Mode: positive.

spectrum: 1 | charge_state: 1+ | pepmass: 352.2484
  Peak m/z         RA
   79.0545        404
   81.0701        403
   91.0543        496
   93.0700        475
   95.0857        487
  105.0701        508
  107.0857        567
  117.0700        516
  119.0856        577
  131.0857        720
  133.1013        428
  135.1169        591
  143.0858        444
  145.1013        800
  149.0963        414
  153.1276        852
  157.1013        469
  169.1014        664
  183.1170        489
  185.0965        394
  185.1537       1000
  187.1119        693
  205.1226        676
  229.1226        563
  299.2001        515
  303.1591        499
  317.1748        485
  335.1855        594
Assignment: C20H34NO4+; most likely C20H30O4 as [M+NH4]+. No structure assigned. Confidence 0.96. Retention time: 557 s.
Assigned peaks: 299.2001 C20H27O2+ (loss of 2 H2O + NH3); 205.1226 C13H17O2+; 187.1119 C13H15O+; 185.1537 C11H21O2+; 185.0965 C13H13O+; 183.1170 C14H15+; 169.1014 C13H13+; 157.1013 C12H13+; 153.1276 C10H17O+; 149.0963 C10H13O+; 145.1013 C11H13+; 143.0858 C11H11+; 135.1169 C10H15+; 133.1013 C10H13+; 131.0857 C10H11+; 119.0856 C9H11+; 117.0700 C9H9+; 107.0857 C8H11+; 105.0701 C8H9+; 95.0857 C7H11+; 93.0700 C7H9+; 91.0543 C7H7+; 81.0701 C6H9+; 79.0545 C6H7+

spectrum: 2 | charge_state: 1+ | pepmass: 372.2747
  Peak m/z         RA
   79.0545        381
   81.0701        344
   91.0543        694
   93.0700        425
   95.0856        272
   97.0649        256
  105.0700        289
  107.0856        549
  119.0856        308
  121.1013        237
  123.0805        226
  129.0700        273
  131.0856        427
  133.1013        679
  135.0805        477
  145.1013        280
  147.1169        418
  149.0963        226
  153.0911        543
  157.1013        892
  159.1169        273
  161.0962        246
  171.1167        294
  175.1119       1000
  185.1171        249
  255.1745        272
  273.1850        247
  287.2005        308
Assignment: C20H38NO5+; most likely C20H34O5 as [M+NH4]+. No structure assigned. Confidence 0.98. Retention time: 558 s.
Assigned peaks: 287.2005 C19H27O2+ (loss of CH11NO3); 273.1850 C18H25O2+ (loss of C2H13NO3); 255.1745 C18H23O+; 185.1171 C10H17O3+; 175.1119 C12H15O+; 171.1167 C13H15+; 161.0962 C11H13O+; 159.1169 C12H15+; 157.1013 C12H13+; 153.0911 C9H13O2+; 149.0963 C10H13O+; 147.1169 C11H15+; 145.1013 C11H13+; 135.0805 C9H11O+; 133.1013 C10H13+; 131.0856 C10H11+; 129.0700 C10H9+; 123.0805 C8H11O+; 121.1013 C9H13+; 119.0856 C9H11+; 107.0856 C8H11+; 105.0700 C8H9+; 97.0649 C6H9O+; 95.0856 C7H11+; 93.0700 C7H9+; 91.0543 C7H7+; 81.0701 C6H9+; 79.0545 C6H7+

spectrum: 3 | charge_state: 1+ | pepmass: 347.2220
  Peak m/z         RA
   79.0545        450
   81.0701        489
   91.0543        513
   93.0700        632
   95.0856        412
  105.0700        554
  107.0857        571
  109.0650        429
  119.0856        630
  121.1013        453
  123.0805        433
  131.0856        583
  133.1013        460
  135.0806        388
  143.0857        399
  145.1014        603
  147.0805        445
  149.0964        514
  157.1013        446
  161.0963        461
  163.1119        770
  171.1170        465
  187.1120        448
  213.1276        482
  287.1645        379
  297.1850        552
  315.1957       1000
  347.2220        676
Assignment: C21H31O4+; most likely C21H30O4 as [M+H]+. No structure assigned. Confidence 0.71. Retention time: 566 s.
Assigned peaks: 347.2220 C21H31O4+ (precursor); 315.1957 C20H27O3+ (loss of CH4O); 297.1850 C20H25O2+ (loss of CH6O2); 287.1645 C18H23O3+ (loss of C3H8O); 213.1276 C15H17O+; 187.1120 C13H15O+; 171.1170 C13H15+; 163.1119 C11H15O+; 161.0963 C11H13O+; 157.1013 C12H13+; 149.0964 C10H13O+; 147.0805 C10H11O+; 145.1014 C11H13+; 143.0857 C11H11+; 135.0806 C9H11O+; 133.1013 C10H13+; 131.0856 C10H11+; 123.0805 C8H11O+; 121.1013 C9H13+; 119.0856 C9H11+; 109.0650 C7H9O+; 107.0857 C8H11+; 105.0700 C8H9+; 95.0856 C7H11+; 93.0700 C7H9+; 91.0543 C7H7+; 81.0701 C6H9+; 79.0545 C6H7+

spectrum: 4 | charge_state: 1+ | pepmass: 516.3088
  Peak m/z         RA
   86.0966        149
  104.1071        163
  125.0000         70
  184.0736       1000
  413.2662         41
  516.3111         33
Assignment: lysophosphatidylcholine; LPC 18:4; C26H46NO7P; [M+H]+. Retention time: 556 s.
Assigned peaks: 516.3111 C26H47NO7P+ (precursor); 413.2662 C19H42O7P+; 184.0736 C5H15NO4P+; 125.0000 C2H6O4P+; 104.1071 C5H14NO+; 86.0966 C5H12N+

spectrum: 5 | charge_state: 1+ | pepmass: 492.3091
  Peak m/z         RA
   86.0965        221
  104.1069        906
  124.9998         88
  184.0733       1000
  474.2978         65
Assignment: Lipid: LPC 16:2 (C24H46NO7P, [M+H]+). Retention time: 560 s.
Assigned peaks: 474.2978 C24H45NO6P+ (loss of H2O); 184.0733 C5H15NO4P+; 124.9998 C2H6O4P+; 104.1069 C5H14NO+; 86.0965 C5H12N+

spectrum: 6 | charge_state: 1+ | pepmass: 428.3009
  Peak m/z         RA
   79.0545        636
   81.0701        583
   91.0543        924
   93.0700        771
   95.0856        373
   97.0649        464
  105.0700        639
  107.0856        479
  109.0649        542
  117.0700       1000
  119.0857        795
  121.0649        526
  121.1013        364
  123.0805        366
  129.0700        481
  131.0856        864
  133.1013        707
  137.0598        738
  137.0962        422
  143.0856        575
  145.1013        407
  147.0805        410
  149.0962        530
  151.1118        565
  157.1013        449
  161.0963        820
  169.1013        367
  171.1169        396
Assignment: C23H42NO6+; most likely C23H38O6 as [M+NH4]+. No structure assigned. Confidence 0.95. Retention time: 565 s.
Assigned peaks: 171.1169 C13H15+; 169.1013 C13H13+; 161.0963 C11H13O+; 157.1013 C12H13+; 151.1118 C10H15O+; 149.0962 C10H13O+; 147.0805 C10H11O+; 145.1013 C11H13+; 143.0856 C11H11+; 137.0962 C9H13O+; 137.0598 C8H9O2+; 133.1013 C10H13+; 131.0856 C10H11+; 129.0700 C10H9+; 123.0805 C8H11O+; 121.1013 C9H13+; 121.0649 C8H9O+; 119.0857 C9H11+; 117.0700 C9H9+; 109.0649 C7H9O+; 107.0856 C8H11+; 105.0700 C8H9+; 97.0649 C6H9O+; 95.0856 C7H11+; 93.0700 C7H9+; 91.0543 C7H7+; 81.0701 C6H9+; 79.0545 C6H7+

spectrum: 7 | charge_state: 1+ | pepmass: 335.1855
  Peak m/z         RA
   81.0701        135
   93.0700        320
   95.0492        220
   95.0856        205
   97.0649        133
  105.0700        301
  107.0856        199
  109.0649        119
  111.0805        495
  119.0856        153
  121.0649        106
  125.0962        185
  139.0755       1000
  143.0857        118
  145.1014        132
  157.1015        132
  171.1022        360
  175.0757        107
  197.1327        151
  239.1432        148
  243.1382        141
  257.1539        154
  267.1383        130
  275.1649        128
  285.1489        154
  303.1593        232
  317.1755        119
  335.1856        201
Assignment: Composition C19H27O5+; not identified further. Confidence 1.00. Retention time: 557 s.
Assigned peaks: 335.1856 C19H27O5+ (precursor); 317.1755 C19H25O4+ (loss of H2O); 303.1593 C18H23O4+ (loss of CH4O); 285.1489 C18H21O3+ (loss of CH6O2); 275.1649 C17H23O3+ (loss of C2H4O2); 267.1383 C18H19O2+ (loss of CH8O3); 257.1539 C17H21O2+ (loss of C2H6O3); 243.1382 C16H19O2+ (loss of C3H8O3); 239.1432 C17H19O+ (loss of C2H8O4); 197.1327 C15H17+; 175.0757 C11H11O2+; 171.1022 C9H15O3+; 157.1015 C12H13+; 145.1014 C11H13+; 143.0857 C11H11+; 139.0755 C8H11O2+; 125.0962 C8H13O+; 121.0649 C8H9O+; 119.0856 C9H11+; 111.0805 C7H11O+; 109.0649 C7H9O+; 107.0856 C8H11+; 105.0700 C8H9+; 97.0649 C6H9O+; 95.0856 C7H11+; 95.0492 C6H7O+; 93.0700 C7H9+; 81.0701 C6H9+

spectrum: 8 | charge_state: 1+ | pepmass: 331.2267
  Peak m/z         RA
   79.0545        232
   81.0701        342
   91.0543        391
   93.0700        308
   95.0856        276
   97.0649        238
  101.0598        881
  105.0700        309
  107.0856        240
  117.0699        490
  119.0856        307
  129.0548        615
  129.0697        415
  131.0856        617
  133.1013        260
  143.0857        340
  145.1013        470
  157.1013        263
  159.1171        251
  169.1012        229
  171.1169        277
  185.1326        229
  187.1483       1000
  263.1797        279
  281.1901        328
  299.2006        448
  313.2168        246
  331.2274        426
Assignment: Composition C21H31O3+; not identified further. Confidence 1.00. Retention time: 549 s.
Assigned peaks: 331.2274 C21H31O3+ (precursor); 313.2168 C21H29O2+ (loss of H2O); 299.2006 C20H27O2+ (loss of CH4O); 281.1901 C20H25O+ (loss of CH6O2); 263.1797 C20H23+ (loss of CH8O3); 187.1483 C14H19+; 185.1326 C14H17+; 171.1169 C13H15+; 169.1012 C13H13+; 159.1171 C12H15+; 157.1013 C12H13+; 145.1013 C11H13+; 143.0857 C11H11+; 133.1013 C10H13+; 131.0856 C10H11+; 129.0697 C10H9+; 129.0548 C6H9O3+; 119.0856 C9H11+; 117.0699 C9H9+; 107.0856 C8H11+; 105.0700 C8H9+; 101.0598 C5H9O2+; 97.0649 C6H9O+; 95.0856 C7H11+; 93.0700 C7H9+; 91.0543 C7H7+; 81.0701 C6H9+; 79.0545 C6H7+

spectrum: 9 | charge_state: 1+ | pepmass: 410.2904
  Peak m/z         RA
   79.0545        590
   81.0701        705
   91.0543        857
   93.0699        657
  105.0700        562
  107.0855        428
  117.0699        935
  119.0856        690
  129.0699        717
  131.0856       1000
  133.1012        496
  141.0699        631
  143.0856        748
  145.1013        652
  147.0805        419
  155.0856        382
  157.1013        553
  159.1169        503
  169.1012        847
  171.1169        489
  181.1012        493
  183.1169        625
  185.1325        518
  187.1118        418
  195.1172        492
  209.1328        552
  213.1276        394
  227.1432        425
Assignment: Composition C23H40NO5+; not identified further. Confidence 1.00. Retention time: 567 s.
Assigned peaks: 213.1276 C15H17O+; 209.1328 C16H17+; 195.1172 C15H15+; 187.1118 C13H15O+; 185.1325 C14H17+; 183.1169 C14H15+; 181.1012 C14H13+; 171.1169 C13H15+; 169.1012 C13H13+; 159.1169 C12H15+; 157.1013 C12H13+; 155.0856 C12H11+; 147.0805 C10H11O+; 145.1013 C11H13+; 143.0856 C11H11+; 141.0699 C11H9+; 133.1012 C10H13+; 131.0856 C10H11+; 129.0699 C10H9+; 119.0856 C9H11+; 117.0699 C9H9+; 107.0855 C8H11+; 105.0700 C8H9+; 93.0699 C7H9+; 91.0543 C7H7+; 81.0701 C6H9+; 79.0545 C6H7+

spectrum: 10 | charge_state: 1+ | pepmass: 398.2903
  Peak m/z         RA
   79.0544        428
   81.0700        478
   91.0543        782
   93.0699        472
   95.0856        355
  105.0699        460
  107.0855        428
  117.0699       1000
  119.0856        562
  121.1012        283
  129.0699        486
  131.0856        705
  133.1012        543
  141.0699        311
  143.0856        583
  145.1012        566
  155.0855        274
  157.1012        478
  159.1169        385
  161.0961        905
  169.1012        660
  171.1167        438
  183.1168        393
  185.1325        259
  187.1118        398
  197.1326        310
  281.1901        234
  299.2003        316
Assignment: Composition C22H40NO5+; not identified further. Confidence 1.00. Retention time: 573 s.
Assigned peaks: 299.2003 C20H27O2+ (loss of C2H13NO3); 281.1901 C20H25O+; 197.1326 C15H17+; 187.1118 C13H15O+; 185.1325 C14H17+; 183.1168 C14H15+; 171.1167 C13H15+; 169.1012 C13H13+; 161.0961 C11H13O+; 159.1169 C12H15+; 157.1012 C12H13+; 155.0855 C12H11+; 145.1012 C11H13+; 143.0856 C11H11+; 141.0699 C11H9+; 133.1012 C10H13+; 131.0856 C10H11+; 129.0699 C10H9+; 121.1012 C9H13+; 119.0856 C9H11+; 117.0699 C9H9+; 107.0855 C8H11+; 105.0699 C8H9+; 95.0856 C7H11+; 93.0699 C7H9+; 91.0543 C7H7+; 81.0700 C6H9+; 79.0544 C6H7+

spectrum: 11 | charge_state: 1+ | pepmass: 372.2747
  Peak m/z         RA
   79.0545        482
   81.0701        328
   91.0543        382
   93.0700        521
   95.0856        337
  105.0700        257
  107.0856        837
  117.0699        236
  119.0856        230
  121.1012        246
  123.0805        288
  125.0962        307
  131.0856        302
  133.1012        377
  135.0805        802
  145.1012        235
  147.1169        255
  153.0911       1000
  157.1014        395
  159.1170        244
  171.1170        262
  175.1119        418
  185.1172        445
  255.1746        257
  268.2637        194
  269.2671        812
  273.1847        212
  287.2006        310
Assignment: C20H38NO5+; most likely C20H34O5 as [M+NH4]+. No structure assigned. Confidence 0.99. Retention time: 563 s.
Assigned peaks: 287.2006 C19H27O2+ (loss of CH11NO3); 273.1847 C18H25O2+ (loss of C2H13NO3); 268.2637 C17H34NO+; 255.1746 C18H23O+; 185.1172 C10H17O3+; 175.1119 C12H15O+; 171.1170 C13H15+; 159.1170 C12H15+; 157.1014 C12H13+; 153.0911 C9H13O2+; 147.1169 C11H15+; 145.1012 C11H13+; 135.0805 C9H11O+; 133.1012 C10H13+; 131.0856 C10H11+; 125.0962 C8H13O+; 123.0805 C8H11O+; 121.1012 C9H13+; 119.0856 C9H11+; 117.0699 C9H9+; 107.0856 C8H11+; 105.0700 C8H9+; 95.0856 C7H11+; 93.0700 C7H9+; 91.0543 C7H7+; 81.0701 C6H9+; 79.0545 C6H7+

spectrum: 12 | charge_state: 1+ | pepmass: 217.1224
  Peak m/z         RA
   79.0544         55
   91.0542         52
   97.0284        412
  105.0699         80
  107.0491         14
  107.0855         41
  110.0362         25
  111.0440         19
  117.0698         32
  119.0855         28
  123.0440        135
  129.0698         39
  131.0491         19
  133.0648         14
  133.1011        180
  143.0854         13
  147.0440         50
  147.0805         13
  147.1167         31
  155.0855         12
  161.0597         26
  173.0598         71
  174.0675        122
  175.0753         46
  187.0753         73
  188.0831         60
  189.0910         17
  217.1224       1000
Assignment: Composition C14H17O2+; not identified further. Confidence 1.00. Retention time: 575 s.
Assigned peaks: 217.1224 C14H17O2+ (precursor); 189.0910 C12H13O2+ (loss of C2H4); 188.0831 C12H12O2+•; 187.0753 C12H11O2+ (loss of C2H6); 175.0753 C11H11O2+ (loss of C3H6); 174.0675 C11H10O2+•; 173.0598 C11H9O2+ (loss of C3H8); 161.0597 C10H9O2+ (loss of C4H8); 147.1167 C11H15+ (loss of C3H2O2); 147.0440 C9H7O2+ (loss of C5H10); 133.1011 C10H13+ (loss of C4H4O2); 131.0491 C9H7O+ (loss of C5H10O); 129.0698 C10H9+ (loss of C4H8O2); 123.0440 C7H7O2+ (loss of C7H10); 119.0855 C9H11+ (loss of C5H6O2); 117.0698 C9H9+; 111.0440 C6H7O2+; 107.0855 C8H11+; 105.0699 C8H9+; 97.0284 C5H5O2+; 91.0542 C7H7+; 79.0544 C6H7+

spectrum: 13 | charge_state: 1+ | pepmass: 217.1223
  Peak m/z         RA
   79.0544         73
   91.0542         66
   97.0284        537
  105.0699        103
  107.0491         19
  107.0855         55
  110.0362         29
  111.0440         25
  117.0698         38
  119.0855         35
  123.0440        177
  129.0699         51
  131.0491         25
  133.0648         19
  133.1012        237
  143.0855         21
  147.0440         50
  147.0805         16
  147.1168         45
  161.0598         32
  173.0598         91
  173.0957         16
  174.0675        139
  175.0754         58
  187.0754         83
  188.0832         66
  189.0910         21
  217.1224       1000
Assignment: Composition C14H17O2+; not identified further. Confidence 1.00. Retention time: 569 s.
Assigned peaks: 217.1224 C14H17O2+ (precursor); 188.0832 C12H12O2+•; 187.0754 C12H11O2+ (loss of C2H6); 175.0754 C11H11O2+ (loss of C3H6); 174.0675 C11H10O2+•; 173.0598 C11H9O2+ (loss of C3H8); 161.0598 C10H9O2+ (loss of C4H8); 147.1168 C11H15+ (loss of C3H2O2); 147.0440 C9H7O2+ (loss of C5H10); 133.1012 C10H13+ (loss of C4H4O2); 131.0491 C9H7O+ (loss of C5H10O); 129.0699 C10H9+ (loss of C4H8O2); 123.0440 C7H7O2+ (loss of C7H10); 119.0855 C9H11+ (loss of C5H6O2); 117.0698 C9H9+; 111.0440 C6H7O2+; 107.0855 C8H11+; 105.0699 C8H9+; 97.0284 C5H5O2+; 91.0542 C7H7+; 79.0544 C6H7+

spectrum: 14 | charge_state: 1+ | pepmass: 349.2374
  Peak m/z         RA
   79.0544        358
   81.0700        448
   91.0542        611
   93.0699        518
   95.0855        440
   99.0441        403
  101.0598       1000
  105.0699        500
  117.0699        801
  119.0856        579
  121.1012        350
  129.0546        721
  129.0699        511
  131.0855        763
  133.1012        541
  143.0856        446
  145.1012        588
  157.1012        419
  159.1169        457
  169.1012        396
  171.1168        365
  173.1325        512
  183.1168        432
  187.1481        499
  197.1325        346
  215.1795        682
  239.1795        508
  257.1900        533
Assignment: Composition C21H33O4+; not identified further. Confidence 1.00. Retention time: 575 s.
Assigned peaks: 257.1900 C18H25O+ (loss of C3H8O3); 239.1795 C18H23+; 215.1795 C16H23+; 187.1481 C14H19+; 183.1168 C14H15+; 173.1325 C13H17+; 171.1168 C13H15+; 169.1012 C13H13+; 159.1169 C12H15+; 157.1012 C12H13+; 145.1012 C11H13+; 143.0856 C11H11+; 133.1012 C10H13+; 131.0855 C10H11+; 129.0699 C10H9+; 129.0546 C6H9O3+; 121.1012 C9H13+; 119.0856 C9H11+; 117.0699 C9H9+; 105.0699 C8H9+; 101.0598 C5H9O2+; 99.0441 C5H7O2+; 95.0855 C7H11+; 93.0699 C7H9+; 91.0542 C7H7+; 81.0700 C6H9+; 79.0544 C6H7+

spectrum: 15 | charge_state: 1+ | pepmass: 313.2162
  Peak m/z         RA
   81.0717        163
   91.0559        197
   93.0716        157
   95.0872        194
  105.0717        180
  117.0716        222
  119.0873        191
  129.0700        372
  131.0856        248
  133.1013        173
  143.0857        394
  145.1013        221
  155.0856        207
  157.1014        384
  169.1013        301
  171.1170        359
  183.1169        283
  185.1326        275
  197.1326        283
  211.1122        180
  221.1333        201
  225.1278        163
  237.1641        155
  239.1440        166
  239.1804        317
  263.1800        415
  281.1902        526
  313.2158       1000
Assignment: Composition C21H29O2+; not identified further. Confidence 1.00. Retention time: 577 s.
Assigned peaks: 313.2158 C21H29O2+ (precursor); 281.1902 C20H25O+ (loss of CH4O); 263.1800 C20H23+ (loss of CH6O2); 239.1804 C18H23+ (loss of C3H6O2); 239.1440 C17H19O+ (loss of C4H10O); 237.1641 C18H21+ (loss of C3H8O2); 225.1278 C16H17O+ (loss of C5H12O); 211.1122 C15H15O+; 197.1326 C15H17+; 185.1326 C14H17+; 183.1169 C14H15+; 171.1170 C13H15+; 169.1013 C13H13+; 157.1014 C12H13+; 155.0856 C12H11+; 145.1013 C11H13+; 143.0857 C11H11+; 133.1013 C10H13+; 131.0856 C10H11+; 129.0700 C10H9+

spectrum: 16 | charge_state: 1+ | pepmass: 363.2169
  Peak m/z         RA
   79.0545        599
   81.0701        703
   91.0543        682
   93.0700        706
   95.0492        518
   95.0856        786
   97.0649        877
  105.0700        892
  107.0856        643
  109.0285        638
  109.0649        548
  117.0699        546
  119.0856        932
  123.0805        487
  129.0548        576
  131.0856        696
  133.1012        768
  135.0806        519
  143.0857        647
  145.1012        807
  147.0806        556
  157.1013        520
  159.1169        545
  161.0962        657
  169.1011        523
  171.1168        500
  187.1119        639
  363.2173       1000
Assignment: C21H31O5+; most likely C21H30O5 as [M+H]+. No structure assigned. Confidence 0.71. Retention time: 567 s.
Assigned peaks: 363.2173 C21H31O5+ (precursor); 187.1119 C13H15O+; 171.1168 C13H15+; 169.1011 C13H13+; 161.0962 C11H13O+; 159.1169 C12H15+; 157.1013 C12H13+; 147.0806 C10H11O+; 145.1012 C11H13+; 143.0857 C11H11+; 135.0806 C9H11O+; 133.1012 C10H13+; 131.0856 C10H11+; 129.0548 C6H9O3+; 123.0805 C8H11O+; 119.0856 C9H11+; 117.0699 C9H9+; 109.0649 C7H9O+; 109.0285 C6H5O2+; 107.0856 C8H11+; 105.0700 C8H9+; 97.0649 C6H9O+; 95.0856 C7H11+; 95.0492 C6H7O+; 93.0700 C7H9+; 91.0543 C7H7+; 81.0701 C6H9+; 79.0545 C6H7+

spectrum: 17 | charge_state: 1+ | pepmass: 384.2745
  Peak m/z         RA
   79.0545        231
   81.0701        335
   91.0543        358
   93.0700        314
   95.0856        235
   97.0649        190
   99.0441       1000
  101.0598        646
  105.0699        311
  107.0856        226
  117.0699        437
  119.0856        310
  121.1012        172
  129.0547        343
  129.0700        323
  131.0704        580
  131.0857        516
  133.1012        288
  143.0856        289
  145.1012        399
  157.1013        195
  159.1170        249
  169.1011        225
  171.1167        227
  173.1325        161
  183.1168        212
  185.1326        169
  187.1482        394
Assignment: Composition C21H38NO5+; not identified further. Confidence 0.99. Retention time: 554 s.
Assigned peaks: 187.1482 C14H19+; 185.1326 C14H17+; 183.1168 C14H15+; 173.1325 C13H17+; 171.1167 C13H15+; 169.1011 C13H13+; 159.1170 C12H15+; 157.1013 C12H13+; 145.1012 C11H13+; 143.0856 C11H11+; 133.1012 C10H13+; 131.0857 C10H11+; 131.0704 C6H11O3+; 129.0700 C10H9+; 129.0547 C6H9O3+; 121.1012 C9H13+; 119.0856 C9H11+; 117.0699 C9H9+; 107.0856 C8H11+; 105.0699 C8H9+; 101.0598 C5H9O2+; 99.0441 C5H7O2+; 97.0649 C6H9O+; 95.0856 C7H11+; 93.0700 C7H9+; 91.0543 C7H7+; 81.0701 C6H9+; 79.0545 C6H7+

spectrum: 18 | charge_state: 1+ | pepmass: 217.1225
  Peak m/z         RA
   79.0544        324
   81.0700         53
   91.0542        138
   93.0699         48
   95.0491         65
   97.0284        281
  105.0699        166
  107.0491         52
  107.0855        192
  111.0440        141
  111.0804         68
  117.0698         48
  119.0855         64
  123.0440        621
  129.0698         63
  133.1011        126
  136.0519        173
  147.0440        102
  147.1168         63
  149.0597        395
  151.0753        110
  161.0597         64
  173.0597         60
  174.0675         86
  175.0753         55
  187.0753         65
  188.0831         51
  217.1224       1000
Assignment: Composition C14H17O2+; not identified further. Confidence 1.00. Retention time: 558 s.
Assigned peaks: 217.1224 C14H17O2+ (precursor); 187.0753 C12H11O2+ (loss of C2H6); 175.0753 C11H11O2+ (loss of C3H6); 174.0675 C11H10O2+•; 173.0597 C11H9O2+ (loss of C3H8); 161.0597 C10H9O2+ (loss of C4H8); 151.0753 C9H11O2+ (loss of C5H6); 149.0597 C9H9O2+ (loss of C5H8); 147.1168 C11H15+ (loss of C3H2O2); 147.0440 C9H7O2+ (loss of C5H10); 136.0519 C8H8O2+•; 133.1011 C10H13+ (loss of C4H4O2); 129.0698 C10H9+ (loss of C4H8O2); 123.0440 C7H7O2+ (loss of C7H10); 119.0855 C9H11+ (loss of C5H6O2); 117.0698 C9H9+; 111.0804 C7H11O+; 111.0440 C6H7O2+; 107.0855 C8H11+; 107.0491 C7H7O+; 105.0699 C8H9+; 97.0284 C5H5O2+; 95.0491 C6H7O+; 93.0699 C7H9+; 91.0542 C7H7+; 81.0700 C6H9+; 79.0544 C6H7+

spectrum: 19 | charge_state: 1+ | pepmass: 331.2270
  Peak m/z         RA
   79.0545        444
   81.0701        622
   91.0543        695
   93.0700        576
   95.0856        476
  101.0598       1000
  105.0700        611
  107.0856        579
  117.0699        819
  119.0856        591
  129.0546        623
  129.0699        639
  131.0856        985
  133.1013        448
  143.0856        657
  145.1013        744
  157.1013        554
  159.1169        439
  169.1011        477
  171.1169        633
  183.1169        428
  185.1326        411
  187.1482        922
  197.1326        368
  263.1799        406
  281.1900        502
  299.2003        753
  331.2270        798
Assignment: Composition C21H31O3+; not identified further. Confidence 1.00. Retention time: 574 s.
Assigned peaks: 331.2270 C21H31O3+ (precursor); 299.2003 C20H27O2+ (loss of CH4O); 281.1900 C20H25O+ (loss of CH6O2); 263.1799 C20H23+ (loss of CH8O3); 197.1326 C15H17+; 187.1482 C14H19+; 185.1326 C14H17+; 183.1169 C14H15+; 171.1169 C13H15+; 169.1011 C13H13+; 159.1169 C12H15+; 157.1013 C12H13+; 145.1013 C11H13+; 143.0856 C11H11+; 133.1013 C10H13+; 131.0856 C10H11+; 129.0699 C10H9+; 129.0546 C6H9O3+; 119.0856 C9H11+; 117.0699 C9H9+; 107.0856 C8H11+; 105.0700 C8H9+; 101.0598 C5H9O2+; 95.0856 C7H11+; 93.0700 C7H9+; 91.0543 C7H7+; 81.0701 C6H9+; 79.0545 C6H7+

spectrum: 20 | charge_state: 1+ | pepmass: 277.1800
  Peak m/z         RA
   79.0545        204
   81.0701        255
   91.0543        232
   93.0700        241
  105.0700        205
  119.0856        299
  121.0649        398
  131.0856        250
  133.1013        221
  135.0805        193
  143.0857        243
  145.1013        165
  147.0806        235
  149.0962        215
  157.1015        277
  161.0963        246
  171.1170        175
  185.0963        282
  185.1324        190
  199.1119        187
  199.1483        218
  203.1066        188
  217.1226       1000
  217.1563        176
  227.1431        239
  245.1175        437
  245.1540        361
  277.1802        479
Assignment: Composition C17H25O3+; not identified further. Confidence 1.00. Retention time: 574 s.
Assigned peaks: 277.1802 C17H25O3+ (precursor); 245.1540 C16H21O2+ (loss of CH4O); 227.1431 C16H19O+ (loss of CH6O2); 217.1226 C14H17O2+ (loss of C3H8O); 203.1066 C13H15O2+ (loss of C4H10O); 199.1483 C15H19+ (loss of C2H6O3); 199.1119 C14H15O+ (loss of C3H10O2); 185.1324 C14H17+ (loss of C3H8O3); 171.1170 C13H15+; 161.0963 C11H13O+; 157.1015 C12H13+; 149.0962 C10H13O+; 147.0806 C10H11O+; 145.1013 C11H13+; 143.0857 C11H11+; 135.0805 C9H11O+; 133.1013 C10H13+; 131.0856 C10H11+; 121.0649 C8H9O+; 119.0856 C9H11+; 105.0700 C8H9+; 93.0700 C7H9+; 91.0543 C7H7+; 81.0701 C6H9+; 79.0545 C6H7+

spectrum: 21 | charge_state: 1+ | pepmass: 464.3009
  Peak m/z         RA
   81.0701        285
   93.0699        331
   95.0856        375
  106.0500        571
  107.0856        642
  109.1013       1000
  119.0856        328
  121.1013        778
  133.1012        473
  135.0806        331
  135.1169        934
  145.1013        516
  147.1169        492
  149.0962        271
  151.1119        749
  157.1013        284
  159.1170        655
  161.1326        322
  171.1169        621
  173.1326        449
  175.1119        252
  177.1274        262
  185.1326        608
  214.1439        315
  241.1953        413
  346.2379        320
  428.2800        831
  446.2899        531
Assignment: Composition C26H42NO6+; not identified further. Confidence 1.00. Retention time: 563 s.
Assigned peaks: 446.2899 C26H40NO5+ (loss of H2O); 428.2800 C26H38NO4+ (loss of 2 H2O); 346.2379 C21H32NO3+; 241.1953 C18H25+; 214.1439 C11H20NO3+; 185.1326 C14H17+; 177.1274 C12H17O+; 175.1119 C12H15O+; 173.1326 C13H17+; 171.1169 C13H15+; 161.1326 C12H17+; 159.1170 C12H15+; 157.1013 C12H13+; 151.1119 C10H15O+; 149.0962 C10H13O+; 147.1169 C11H15+; 145.1013 C11H13+; 135.1169 C10H15+; 135.0806 C9H11O+; 133.1012 C10H13+; 121.1013 C9H13+; 119.0856 C9H11+; 109.1013 C8H13+; 107.0856 C8H11+; 106.0500 C3H8NO3+; 95.0856 C7H11+; 93.0699 C7H9+; 81.0701 C6H9+

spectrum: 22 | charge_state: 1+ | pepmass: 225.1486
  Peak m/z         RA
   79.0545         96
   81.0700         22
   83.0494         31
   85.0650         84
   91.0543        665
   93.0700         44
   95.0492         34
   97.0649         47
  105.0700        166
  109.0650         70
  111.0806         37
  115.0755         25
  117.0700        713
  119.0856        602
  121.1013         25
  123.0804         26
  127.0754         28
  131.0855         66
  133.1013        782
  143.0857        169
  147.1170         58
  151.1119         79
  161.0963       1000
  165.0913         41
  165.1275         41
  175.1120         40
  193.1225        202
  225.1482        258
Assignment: Composition C13H21O3+; not identified further. Confidence 1.00. Retention time: 562 s.
Assigned peaks: 225.1482 C13H21O3+ (precursor); 193.1225 C12H17O2+ (loss of CH4O); 175.1120 C12H15O+ (loss of CH6O2); 165.1275 C11H17O+ (loss of C2H4O2); 165.0913 C10H13O2+ (loss of C3H8O); 161.0963 C11H13O+ (loss of C2H8O2); 151.1119 C10H15O+ (loss of C3H6O2); 147.1170 C11H15+ (loss of C2H6O3); 143.0857 C11H11+ (loss of C2H10O3); 133.1013 C10H13+ (loss of C3H8O3); 131.0855 C10H11+ (loss of C3H10O3); 119.0856 C9H11+; 117.0700 C9H9+; 109.0650 C7H9O+; 105.0700 C8H9+; 97.0649 C6H9O+; 93.0700 C7H9+; 91.0543 C7H7+; 85.0650 C5H9O+; 79.0545 C6H7+

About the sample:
Source given for the study: Ocean Environmental Samples
Acquired on: Q Exactive
Method: Q Exactive
Data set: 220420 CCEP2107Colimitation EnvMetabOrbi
